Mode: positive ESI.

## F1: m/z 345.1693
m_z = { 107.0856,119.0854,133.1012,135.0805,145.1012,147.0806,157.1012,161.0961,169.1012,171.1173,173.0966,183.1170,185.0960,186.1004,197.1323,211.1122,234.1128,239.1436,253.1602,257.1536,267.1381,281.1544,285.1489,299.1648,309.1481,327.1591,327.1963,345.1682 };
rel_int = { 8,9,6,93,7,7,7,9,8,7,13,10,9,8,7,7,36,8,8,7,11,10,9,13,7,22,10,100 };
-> Composition C20H25O5+; not identified further. (p = 1.00). Eluted at 8.2 min.
Annotated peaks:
  107.0856 C8H11+
  119.0854 C9H11+
  133.1012 C10H13+
  135.0805 C9H11O+
  145.1012 C11H13+
  147.0806 C10H11O+
  157.1012 C12H13+
  161.0961 C11H13O+
  169.1012 C13H13+
  171.1173 C13H15+
  173.0966 C12H13O+
  183.1170 C14H15+
  185.0960 C13H13O+
  197.1323 C15H17+
  211.1122 C15H15O+
  239.1436 C17H19O+
  257.1536 C17H21O2+
  267.1381 C18H19O2+
  281.1544 C19H21O2+
  285.1489 C18H21O3+
  299.1648 C19H23O3+
  309.1481 C20H21O3+
  327.1591 C20H23O4+
  345.1682 C20H25O5+ (precursor)

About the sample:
Source given for the study: environmental samples
Mass spectrometer: Q Exactive
Extract: solid phase extraction (PPL), methanol
Material: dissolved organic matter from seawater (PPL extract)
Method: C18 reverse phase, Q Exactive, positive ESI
Data set: Lab ETNP 2017 and 2018
MassIVE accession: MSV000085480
